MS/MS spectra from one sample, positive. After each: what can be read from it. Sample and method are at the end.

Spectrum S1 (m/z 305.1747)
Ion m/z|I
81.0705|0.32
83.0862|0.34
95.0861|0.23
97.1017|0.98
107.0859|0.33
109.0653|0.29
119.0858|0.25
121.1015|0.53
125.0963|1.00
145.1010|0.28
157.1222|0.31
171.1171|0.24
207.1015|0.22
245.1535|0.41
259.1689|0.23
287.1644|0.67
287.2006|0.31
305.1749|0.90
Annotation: Composition C18H25O4+; not identified further. Elutes at 547 s.
Peaks:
  305.1749 = C18H25O4+ precursor
  287.1644 = C18H23O3+
  245.1535 = C16H21O2+
  207.1015 = C12H15O3+
  171.1171 = C13H15+
  157.1222 = C9H17O2+
  125.0963 = C8H13O+
  121.1015 = C9H13+
  119.0858 = C9H11+
  109.0653 = C7H9O+
  107.0859 = C8H11+
  97.1017 = C7H13+
  95.0861 = C7H11+
  83.0862 = C6H11+
  81.0705 = C6H9+

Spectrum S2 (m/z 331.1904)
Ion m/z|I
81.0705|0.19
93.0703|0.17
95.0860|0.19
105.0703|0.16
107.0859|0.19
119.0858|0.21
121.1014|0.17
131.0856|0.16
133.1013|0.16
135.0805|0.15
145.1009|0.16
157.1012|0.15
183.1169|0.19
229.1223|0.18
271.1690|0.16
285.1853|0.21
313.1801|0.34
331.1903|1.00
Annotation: Composition C20H27O4+; not identified further. Elutes at 543 s.
Peaks:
  331.1903 = C20H27O4+ precursor
  313.1801 = C20H25O3+
  285.1853 = C19H25O2+
  229.1223 = C15H17O2+
  183.1169 = C14H15+
  157.1012 = C12H13+
  135.0805 = C9H11O+
  133.1013 = C10H13+
  131.0856 = C10H11+
  121.1014 = C9H13+
  119.0858 = C9H11+
  107.0859 = C8H11+
  105.0703 = C8H9+
  95.0860 = C7H11+
  93.0703 = C7H9+
  81.0705 = C6H9+

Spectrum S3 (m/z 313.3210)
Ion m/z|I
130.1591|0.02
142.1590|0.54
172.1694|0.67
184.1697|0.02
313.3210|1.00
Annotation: Ion C19H41N2O+, likely [M+H]+ of C19H40N2O; structure open. Elutes at 566 s.
Peaks:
  313.3210 = C19H41N2O+ precursor
  172.1694 = C10H22NO+
  142.1590 = C9H20N+
Candidates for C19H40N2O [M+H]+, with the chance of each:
  CCCCCCCCNCCC(=O)NCCCCCCCC (in silico), p=0.10
  something else, p=0.90

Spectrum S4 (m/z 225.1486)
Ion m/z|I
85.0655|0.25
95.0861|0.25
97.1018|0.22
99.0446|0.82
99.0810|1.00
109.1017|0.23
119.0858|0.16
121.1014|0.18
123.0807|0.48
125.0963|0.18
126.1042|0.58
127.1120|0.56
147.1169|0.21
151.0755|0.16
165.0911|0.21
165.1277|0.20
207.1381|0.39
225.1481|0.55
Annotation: Composition C13H21O3+; not identified further. Elutes at 543 s.
Peaks:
  225.1481 = C13H21O3+ precursor
  207.1381 = C13H19O2+
  165.1277 = C11H17O+
  165.0911 = C10H13O2+
  151.0755 = C9H11O2+
  147.1169 = C11H15+
  127.1120 = C8H15O+
  125.0963 = C8H13O+
  123.0807 = C8H11O+
  121.1014 = C9H13+
  119.0858 = C9H11+
  109.1017 = C8H13+
  99.0810 = C6H11O+
  99.0446 = C5H7O2+
  97.1018 = C7H13+
  95.0861 = C7H11+
  85.0655 = C5H9O+

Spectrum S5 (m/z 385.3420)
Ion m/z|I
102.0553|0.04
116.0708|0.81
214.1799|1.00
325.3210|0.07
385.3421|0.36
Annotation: Ion C22H45N2O3+, likely [M+H]+ of C22H44N2O3; structure open. Class: Organonitrogen compounds. Elutes at 563 s.
Peaks:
  385.3421 = C22H45N2O3+ precursor
  214.1799 = C12H24NO2+
  116.0708 = C5H10NO2+
  102.0553 = C4H8NO2+

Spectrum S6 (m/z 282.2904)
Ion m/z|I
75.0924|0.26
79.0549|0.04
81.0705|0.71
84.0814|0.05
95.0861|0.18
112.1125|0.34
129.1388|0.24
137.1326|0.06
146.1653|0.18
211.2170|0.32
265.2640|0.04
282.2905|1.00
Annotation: Ion C17H36N3+, likely [M+H]+ of C17H35N3; structure open. Elutes at 552 s.
Peaks:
  282.2905 = C17H36N3+ precursor
  265.2640 = C17H33N2+
  211.2170 = C13H27N2+
  146.1653 = C7H20N3+
  137.1326 = C10H17+
  129.1388 = C7H17N2+
  112.1125 = C7H14N+
  95.0861 = C7H11+
  84.0814 = C5H10N+
  81.0705 = C6H9+
  79.0549 = C6H7+
  75.0924 = C3H11N2+
Candidates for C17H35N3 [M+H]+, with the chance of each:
  CC(C)=CCCC(C)=CCNCCCNCCCCN (in silico), p=0.08
  CC(C)=CCCC(C)=CCNCCCCNCCCN (in silico), p=0.06
  something else, p=0.86

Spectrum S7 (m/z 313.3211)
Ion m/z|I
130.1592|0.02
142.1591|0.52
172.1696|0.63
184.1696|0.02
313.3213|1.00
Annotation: Ion C19H41N2O+, likely [M+H]+ of C19H40N2O; structure open. Class: Carboxylic acids and derivatives. Elutes at 571 s.
Peaks:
  313.3213 = C19H41N2O+ precursor
  172.1696 = C10H22NO+
  142.1591 = C9H20N+
Candidates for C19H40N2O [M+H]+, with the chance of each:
  CCCCCCCCNCCC(=O)NCCCCCCCC (in silico), p=0.10
  something else, p=0.90

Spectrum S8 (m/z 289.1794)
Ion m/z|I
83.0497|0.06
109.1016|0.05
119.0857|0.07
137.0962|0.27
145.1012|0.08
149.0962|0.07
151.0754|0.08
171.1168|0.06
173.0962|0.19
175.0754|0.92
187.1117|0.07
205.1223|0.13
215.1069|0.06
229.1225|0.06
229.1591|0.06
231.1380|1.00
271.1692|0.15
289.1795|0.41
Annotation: Composition C18H25O3+; not identified further. Elutes at 571 s.
Peaks:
  289.1795 = C18H25O3+ precursor
  271.1692 = C18H23O2+
  231.1380 = C15H19O2+
  229.1591 = C16H21O+
  229.1225 = C15H17O2+
  215.1069 = C14H15O2+
  205.1223 = C13H17O2+
  187.1117 = C13H15O+
  175.0754 = C11H11O2+
  173.0962 = C12H13O+
  171.1168 = C13H15+
  151.0754 = C9H11O2+
  149.0962 = C10H13O+
  137.0962 = C9H13O+
  119.0857 = C9H11+
  109.1016 = C8H13+
  83.0497 = C5H7O+

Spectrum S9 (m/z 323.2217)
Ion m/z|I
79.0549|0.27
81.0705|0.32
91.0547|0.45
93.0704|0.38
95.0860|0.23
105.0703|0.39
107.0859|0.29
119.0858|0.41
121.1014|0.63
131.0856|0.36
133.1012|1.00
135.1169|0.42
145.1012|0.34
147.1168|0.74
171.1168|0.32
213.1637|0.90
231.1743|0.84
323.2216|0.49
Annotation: Composition C19H31O4+; not identified further. Elutes at 550 s.
Peaks:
  323.2216 = C19H31O4+ precursor
  231.1743 = C16H23O+
  213.1637 = C16H21+
  171.1168 = C13H15+
  147.1168 = C11H15+
  135.1169 = C10H15+
  133.1012 = C10H13+
  131.0856 = C10H11+
  121.1014 = C9H13+
  119.0858 = C9H11+
  107.0859 = C8H11+
  105.0703 = C8H9+
  95.0860 = C7H11+
  93.0704 = C7H9+
  91.0547 = C7H7+
  81.0705 = C6H9+
  79.0549 = C6H7+

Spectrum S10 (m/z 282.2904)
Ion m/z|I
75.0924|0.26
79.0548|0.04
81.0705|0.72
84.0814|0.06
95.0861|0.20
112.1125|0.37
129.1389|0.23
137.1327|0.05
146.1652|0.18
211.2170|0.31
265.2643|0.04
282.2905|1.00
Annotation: Ion C17H36N3+, likely [M+H]+ of C17H35N3; structure open. Elutes at 546 s.
Peaks:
  282.2905 = C17H36N3+ precursor
  265.2643 = C17H33N2+
  211.2170 = C13H27N2+
  146.1652 = C7H20N3+
  137.1327 = C10H17+
  129.1389 = C7H17N2+
  112.1125 = C7H14N+
  95.0861 = C7H11+
  84.0814 = C5H10N+
  81.0705 = C6H9+
  79.0548 = C6H7+
  75.0924 = C3H11N2+
Candidates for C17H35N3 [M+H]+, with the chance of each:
  CC(C)=CCCC(C)=CCNCCCNCCCCN (in silico), p=0.08
  CC(C)=CCCC(C)=CCNCCCCNCCCN (in silico), p=0.06
  something else, p=0.86

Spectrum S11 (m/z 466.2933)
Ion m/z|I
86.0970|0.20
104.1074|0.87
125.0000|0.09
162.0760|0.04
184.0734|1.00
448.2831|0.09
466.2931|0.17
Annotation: Fragments are those of a lysophosphatidylcholine. Mass fits LPC 14:1, C22H44NO7P, as [M+H]+. Elutes at 568 s.
Peaks:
  466.2931 = C22H45NO7P+ precursor
  448.2831 = C22H43NO6P+
  184.0734 = C5H15NO4P+
  162.0760 = C6H12NO4+
  125.0000 = C2H6O4P+
  104.1074 = C5H14NO+
  86.0970 = C5H12N+

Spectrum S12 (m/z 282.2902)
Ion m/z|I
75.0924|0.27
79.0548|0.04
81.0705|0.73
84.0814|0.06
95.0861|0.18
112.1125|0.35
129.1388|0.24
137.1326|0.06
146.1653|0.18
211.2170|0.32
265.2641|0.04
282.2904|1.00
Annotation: Ion C17H36N3+, likely [M+H]+ of C17H35N3; structure open. Elutes at 534 s.
Peaks:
  282.2904 = C17H36N3+ precursor
  265.2641 = C17H33N2+
  211.2170 = C13H27N2+
  146.1653 = C7H20N3+
  137.1326 = C10H17+
  129.1388 = C7H17N2+
  112.1125 = C7H14N+
  95.0861 = C7H11+
  84.0814 = C5H10N+
  81.0705 = C6H9+
  79.0548 = C6H7+
  75.0924 = C3H11N2+
Candidates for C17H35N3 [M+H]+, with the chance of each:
  CC(C)=CCCC(C)=CCNCCCNCCCCN (in silico), p=0.08
  CC(C)=CCCC(C)=CCNCCCCNCCCN (in silico), p=0.06
  something else, p=0.86

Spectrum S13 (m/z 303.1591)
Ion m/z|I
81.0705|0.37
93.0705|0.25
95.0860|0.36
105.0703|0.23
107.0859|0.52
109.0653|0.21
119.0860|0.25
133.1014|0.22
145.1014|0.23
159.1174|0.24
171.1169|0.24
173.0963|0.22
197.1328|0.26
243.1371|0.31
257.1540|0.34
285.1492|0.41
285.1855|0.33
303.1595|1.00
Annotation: Composition C18H23O4+; not identified further. Elutes at 540 s.
Peaks:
  303.1595 = C18H23O4+ precursor
  285.1492 = C18H21O3+
  257.1540 = C17H21O2+
  197.1328 = C15H17+
  173.0963 = C12H13O+
  171.1169 = C13H15+
  159.1174 = C12H15+
  133.1014 = C10H13+
  119.0860 = C9H11+
  109.0653 = C7H9O+
  107.0859 = C8H11+
  105.0703 = C8H9+
  95.0860 = C7H11+
  93.0705 = C7H9+
  81.0705 = C6H9+

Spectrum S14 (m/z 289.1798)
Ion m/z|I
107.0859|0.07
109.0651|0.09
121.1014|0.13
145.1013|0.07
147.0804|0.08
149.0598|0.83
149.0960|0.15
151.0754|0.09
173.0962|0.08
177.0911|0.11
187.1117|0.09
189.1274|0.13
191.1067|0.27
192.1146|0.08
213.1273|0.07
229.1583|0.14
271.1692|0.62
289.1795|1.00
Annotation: Composition C18H25O3+; not identified further. Elutes at 543 s.
Peaks:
  289.1795 = C18H25O3+ precursor
  271.1692 = C18H23O2+
  213.1273 = C15H17O+
  191.1067 = C12H15O2+
  189.1274 = C13H17O+
  187.1117 = C13H15O+
  177.0911 = C11H13O2+
  173.0962 = C12H13O+
  151.0754 = C9H11O2+
  149.0960 = C10H13O+
  149.0598 = C9H9O2+
  147.0804 = C10H11O+
  121.1014 = C9H13+
  109.0651 = C7H9O+
  107.0859 = C8H11+

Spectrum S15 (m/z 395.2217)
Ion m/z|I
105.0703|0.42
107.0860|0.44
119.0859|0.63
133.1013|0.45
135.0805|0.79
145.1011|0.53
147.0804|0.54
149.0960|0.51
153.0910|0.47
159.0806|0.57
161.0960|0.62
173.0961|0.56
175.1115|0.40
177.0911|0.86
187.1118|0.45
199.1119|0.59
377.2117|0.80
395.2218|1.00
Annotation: Composition C25H31O4+; not identified further. Elutes at 560 s.
Peaks:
  395.2218 = C25H31O4+ precursor
  377.2117 = C25H29O3+
  199.1119 = C14H15O+
  187.1118 = C13H15O+
  177.0911 = C11H13O2+
  175.1115 = C12H15O+
  173.0961 = C12H13O+
  161.0960 = C11H13O+
  159.0806 = C11H11O+
  153.0910 = C9H13O2+
  149.0960 = C10H13O+
  147.0804 = C10H11O+
  135.0805 = C9H11O+
  133.1013 = C10H13+
  119.0859 = C9H11+
  107.0860 = C8H11+
  105.0703 = C8H9+

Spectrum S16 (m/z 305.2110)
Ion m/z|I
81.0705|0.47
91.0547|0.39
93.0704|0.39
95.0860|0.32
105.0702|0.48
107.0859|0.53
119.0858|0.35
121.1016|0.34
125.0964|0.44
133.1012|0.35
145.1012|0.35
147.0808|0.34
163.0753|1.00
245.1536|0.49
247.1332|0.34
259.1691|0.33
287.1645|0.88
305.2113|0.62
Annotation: Composition C19H29O3+; not identified further. Elutes at 551 s.
Peaks:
  305.2113 = C19H29O3+ precursor
  259.1691 = C17H23O2+
  247.1332 = C15H19O3+
  245.1536 = C16H21O2+
  163.0753 = C10H11O2+
  147.0808 = C10H11O+
  133.1012 = C10H13+
  125.0964 = C8H13O+
  121.1016 = C9H13+
  119.0858 = C9H11+
  107.0859 = C8H11+
  105.0702 = C8H9+
  95.0860 = C7H11+
  93.0704 = C7H9+
  91.0547 = C7H7+
  81.0705 = C6H9+

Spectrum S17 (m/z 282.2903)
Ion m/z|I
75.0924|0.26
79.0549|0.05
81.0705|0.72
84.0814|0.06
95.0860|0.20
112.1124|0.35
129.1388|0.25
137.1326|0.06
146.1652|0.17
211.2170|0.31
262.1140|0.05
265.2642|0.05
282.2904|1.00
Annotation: Ion C17H36N3+, likely [M+H]+ of C17H35N3; structure open. Elutes at 558 s.
Peaks:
  282.2904 = C17H36N3+ precursor
  265.2642 = C17H33N2+
  211.2170 = C13H27N2+
  146.1652 = C7H20N3+
  137.1326 = C10H17+
  129.1388 = C7H17N2+
  112.1124 = C7H14N+
  95.0860 = C7H11+
  84.0814 = C5H10N+
  81.0705 = C6H9+
  79.0549 = C6H7+
  75.0924 = C3H11N2+
Candidates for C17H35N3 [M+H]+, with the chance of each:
  CC(C)=CCCC(C)=CCNCCCNCCCCN (in silico), p=0.08
  CC(C)=CCCC(C)=CCNCCCCNCCCN (in silico), p=0.06
  something else, p=0.86

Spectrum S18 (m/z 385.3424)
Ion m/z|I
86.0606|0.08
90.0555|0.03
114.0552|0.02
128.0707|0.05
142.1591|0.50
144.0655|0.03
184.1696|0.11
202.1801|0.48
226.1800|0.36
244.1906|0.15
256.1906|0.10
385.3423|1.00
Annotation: Ion C22H45N2O3+, likely [M+H]+ of C22H44N2O3; structure open. Elutes at 557 s.
Peaks:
  385.3423 = C22H45N2O3+ precursor
  256.1906 = C14H26NO3+
  244.1906 = C13H26NO3+
  226.1800 = C13H24NO2+
  202.1801 = C11H24NO2+
  184.1696 = C11H22NO+
  144.0655 = C6H10NO3+
  142.1591 = C9H20N+
  128.0707 = C6H10NO2+
  90.0555 = C3H8NO2+
  86.0606 = C4H8NO+

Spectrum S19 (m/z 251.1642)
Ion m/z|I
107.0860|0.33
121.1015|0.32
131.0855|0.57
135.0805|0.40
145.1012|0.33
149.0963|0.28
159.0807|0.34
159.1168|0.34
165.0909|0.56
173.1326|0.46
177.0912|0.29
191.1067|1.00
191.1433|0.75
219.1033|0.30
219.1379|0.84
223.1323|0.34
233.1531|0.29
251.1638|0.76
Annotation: Ion C15H23O3+, likely [M+H]+ of C15H22O3; structure open. Elutes at 564 s.
Peaks:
  251.1638 = C15H23O3+ precursor
  219.1379 = C14H19O2+
  191.1433 = C13H19O+
  191.1067 = C12H15O2+
  177.0912 = C11H13O2+
  173.1326 = C13H17+
  165.0909 = C10H13O2+
  159.1168 = C12H15+
  149.0963 = C10H13O+
  135.0805 = C9H11O+
  131.0855 = C10H11+
  121.1015 = C9H13+
  107.0860 = C8H11+

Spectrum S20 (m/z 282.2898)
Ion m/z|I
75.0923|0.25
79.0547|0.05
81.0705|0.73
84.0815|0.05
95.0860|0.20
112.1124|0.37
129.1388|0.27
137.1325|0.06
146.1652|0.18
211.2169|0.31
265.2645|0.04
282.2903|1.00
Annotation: Ion C17H36N3+, likely [M+H]+ of C17H35N3; structure open. Elutes at 565 s.
Peaks:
  282.2903 = C17H36N3+ precursor
  265.2645 = C17H33N2+
  211.2169 = C13H27N2+
  146.1652 = C7H20N3+
  137.1325 = C10H17+
  129.1388 = C7H17N2+
  112.1124 = C7H14N+
  95.0860 = C7H11+
  84.0815 = C5H10N+
  81.0705 = C6H9+
  79.0547 = C6H7+
  75.0923 = C3H11N2+
Candidates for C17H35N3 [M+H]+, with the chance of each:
  CC(C)=CCCC(C)=CCNCCCNCCCCN (in silico), p=0.08
  CC(C)=CCCC(C)=CCNCCCCNCCCN (in silico), p=0.06
  something else, p=0.86

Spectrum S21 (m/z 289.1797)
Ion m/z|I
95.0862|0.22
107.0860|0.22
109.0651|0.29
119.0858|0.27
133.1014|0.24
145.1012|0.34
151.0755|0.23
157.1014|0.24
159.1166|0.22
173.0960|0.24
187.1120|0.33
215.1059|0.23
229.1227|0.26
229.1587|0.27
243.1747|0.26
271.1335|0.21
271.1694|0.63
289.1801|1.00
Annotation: Composition C18H25O3+; not identified further. Elutes at 537 s.
Peaks:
  289.1801 = C18H25O3+ precursor
  271.1694 = C18H23O2+
  243.1747 = C17H23O+
  229.1587 = C16H21O+
  229.1227 = C15H17O2+
  187.1120 = C13H15O+
  173.0960 = C12H13O+
  159.1166 = C12H15+
  157.1014 = C12H13+
  151.0755 = C9H11O2+
  133.1014 = C10H13+
  119.0858 = C9H11+
  109.0651 = C7H9O+
  107.0860 = C8H11+
  95.0862 = C7H11+

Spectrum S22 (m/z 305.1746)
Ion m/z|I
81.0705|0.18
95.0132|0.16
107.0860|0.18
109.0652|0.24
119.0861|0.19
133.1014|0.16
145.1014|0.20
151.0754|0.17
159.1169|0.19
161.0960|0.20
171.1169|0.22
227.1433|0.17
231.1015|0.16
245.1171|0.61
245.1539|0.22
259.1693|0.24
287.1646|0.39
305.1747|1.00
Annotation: Composition C18H25O4+; not identified further. Elutes at 536 s.
Peaks:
  305.1747 = C18H25O4+ precursor
  287.1646 = C18H23O3+
  259.1693 = C17H23O2+
  245.1539 = C16H21O2+
  245.1171 = C15H17O3+
  231.1015 = C14H15O3+
  227.1433 = C16H19O+
  171.1169 = C13H15+
  161.0960 = C11H13O+
  159.1169 = C12H15+
  151.0754 = C9H11O2+
  133.1014 = C10H13+
  119.0861 = C9H11+
  109.0652 = C7H9O+
  107.0860 = C8H11+
  95.0132 = C5H3O2+
  81.0705 = C6H9+

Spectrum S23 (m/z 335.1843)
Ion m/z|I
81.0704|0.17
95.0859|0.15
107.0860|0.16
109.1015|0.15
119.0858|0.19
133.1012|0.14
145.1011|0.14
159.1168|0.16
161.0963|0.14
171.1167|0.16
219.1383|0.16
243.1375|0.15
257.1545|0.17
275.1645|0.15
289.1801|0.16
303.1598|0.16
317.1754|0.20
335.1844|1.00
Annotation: Composition C19H27O5+; not identified further. Elutes at 534 s.
Peaks:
  335.1844 = C19H27O5+ precursor
  317.1754 = C19H25O4+
  303.1598 = C18H23O4+
  289.1801 = C18H25O3+
  275.1645 = C17H23O3+
  257.1545 = C17H21O2+
  219.1383 = C14H19O2+
  171.1167 = C13H15+
  161.0963 = C11H13O+
  159.1168 = C12H15+
  133.1012 = C10H13+
  119.0858 = C9H11+
  109.1015 = C8H13+
  107.0860 = C8H11+
  95.0859 = C7H11+
  81.0704 = C6H9+

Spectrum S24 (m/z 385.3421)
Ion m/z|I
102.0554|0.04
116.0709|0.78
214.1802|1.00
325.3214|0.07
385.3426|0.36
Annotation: Ion C22H45N2O3+, likely [M+H]+ of C22H44N2O3; structure open. Class: Organonitrogen compounds. Elutes at 570 s.
Peaks:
  385.3426 = C22H45N2O3+ precursor
  214.1802 = C12H24NO2+
  116.0709 = C5H10NO2+
  102.0554 = C4H8NO2+

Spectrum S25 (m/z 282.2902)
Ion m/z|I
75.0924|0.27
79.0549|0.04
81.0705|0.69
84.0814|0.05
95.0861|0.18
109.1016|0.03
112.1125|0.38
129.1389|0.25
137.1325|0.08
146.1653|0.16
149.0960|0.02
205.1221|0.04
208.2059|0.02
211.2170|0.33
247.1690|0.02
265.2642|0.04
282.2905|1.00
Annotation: Ion C17H36N3+, likely [M+H]+ of C17H35N3; structure open. Elutes at 571 s.
Peaks:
  282.2905 = C17H36N3+ precursor
  265.2642 = C17H33N2+
  211.2170 = C13H27N2+
  146.1653 = C7H20N3+
  137.1325 = C10H17+
  129.1389 = C7H17N2+
  112.1125 = C7H14N+
  95.0861 = C7H11+
  84.0814 = C5H10N+
  81.0705 = C6H9+
  79.0549 = C6H7+
  75.0924 = C3H11N2+
Candidates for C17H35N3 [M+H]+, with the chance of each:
  CC(C)=CCCC(C)=CCNCCCNCCCCN (in silico), p=0.08
  CC(C)=CCCC(C)=CCNCCCCNCCCN (in silico), p=0.06
  something else, p=0.86

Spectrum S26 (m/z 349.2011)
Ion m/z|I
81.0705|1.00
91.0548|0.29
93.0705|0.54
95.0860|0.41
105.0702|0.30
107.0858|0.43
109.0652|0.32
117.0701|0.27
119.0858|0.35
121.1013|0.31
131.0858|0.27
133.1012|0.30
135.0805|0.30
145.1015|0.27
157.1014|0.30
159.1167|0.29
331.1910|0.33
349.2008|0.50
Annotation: Ion C20H29O5+, likely [M+H]+ of C20H28O5; structure open. Elutes at 539 s.
Peaks:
  349.2008 = C20H29O5+ precursor
  331.1910 = C20H27O4+
  159.1167 = C12H15+
  157.1014 = C12H13+
  135.0805 = C9H11O+
  133.1012 = C10H13+
  131.0858 = C10H11+
  121.1013 = C9H13+
  119.0858 = C9H11+
  117.0701 = C9H9+
  109.0652 = C7H9O+
  107.0858 = C8H11+
  105.0702 = C8H9+
  95.0860 = C7H11+
  93.0705 = C7H9+
  91.0548 = C7H7+
  81.0705 = C6H9+

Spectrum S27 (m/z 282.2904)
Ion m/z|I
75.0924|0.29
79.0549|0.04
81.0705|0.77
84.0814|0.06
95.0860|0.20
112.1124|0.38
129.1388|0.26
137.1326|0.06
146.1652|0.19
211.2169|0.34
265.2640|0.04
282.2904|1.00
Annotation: Ion C17H36N3+, likely [M+H]+ of C17H35N3; structure open. Elutes at 540 s.
Peaks:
  282.2904 = C17H36N3+ precursor
  265.2640 = C17H33N2+
  211.2169 = C13H27N2+
  146.1652 = C7H20N3+
  137.1326 = C10H17+
  129.1388 = C7H17N2+
  112.1124 = C7H14N+
  95.0860 = C7H11+
  84.0814 = C5H10N+
  81.0705 = C6H9+
  79.0549 = C6H7+
  75.0924 = C3H11N2+
Candidates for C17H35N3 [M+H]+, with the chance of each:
  CC(C)=CCCC(C)=CCNCCCNCCCCN (in silico), p=0.08
  CC(C)=CCCC(C)=CCNCCCCNCCCN (in silico), p=0.06
  something else, p=0.86

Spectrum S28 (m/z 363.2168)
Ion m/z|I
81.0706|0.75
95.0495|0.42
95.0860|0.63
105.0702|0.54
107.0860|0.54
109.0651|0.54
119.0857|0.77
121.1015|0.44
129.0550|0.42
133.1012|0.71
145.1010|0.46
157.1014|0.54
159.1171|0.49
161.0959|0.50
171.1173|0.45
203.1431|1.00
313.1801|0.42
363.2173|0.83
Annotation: Composition C21H31O5+; not identified further. Elutes at 556 s.
Peaks:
  363.2173 = C21H31O5+ precursor
  313.1801 = C20H25O3+
  203.1431 = C14H19O+
  171.1173 = C13H15+
  161.0959 = C11H13O+
  159.1171 = C12H15+
  157.1014 = C12H13+
  133.1012 = C10H13+
  129.0550 = C6H9O3+
  121.1015 = C9H13+
  119.0857 = C9H11+
  109.0651 = C7H9O+
  107.0860 = C8H11+
  105.0702 = C8H9+
  95.0860 = C7H11+
  95.0495 = C6H7O+
  81.0706 = C6H9+

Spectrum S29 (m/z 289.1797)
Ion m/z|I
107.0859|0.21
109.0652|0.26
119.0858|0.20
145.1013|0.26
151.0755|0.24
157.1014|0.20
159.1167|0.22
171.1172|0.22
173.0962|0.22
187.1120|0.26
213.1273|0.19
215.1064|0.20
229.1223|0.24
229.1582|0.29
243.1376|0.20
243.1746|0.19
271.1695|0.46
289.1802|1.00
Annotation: Composition C18H25O3+; not identified further. Elutes at 528 s.
Peaks:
  289.1802 = C18H25O3+ precursor
  271.1695 = C18H23O2+
  243.1746 = C17H23O+
  229.1223 = C15H17O2+
  215.1064 = C14H15O2+
  213.1273 = C15H17O+
  187.1120 = C13H15O+
  173.0962 = C12H13O+
  171.1172 = C13H15+
  159.1167 = C12H15+
  157.1014 = C12H13+
  151.0755 = C9H11O2+
  119.0858 = C9H11+
  109.0652 = C7H9O+
  107.0859 = C8H11+

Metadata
Source given for the study: environmental samples
Acquired on: Q Exactive
Preparation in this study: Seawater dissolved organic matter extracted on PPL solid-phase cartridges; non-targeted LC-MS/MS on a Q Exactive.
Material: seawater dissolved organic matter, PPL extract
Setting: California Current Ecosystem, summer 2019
Extract: PPL solid-phase extraction
Study: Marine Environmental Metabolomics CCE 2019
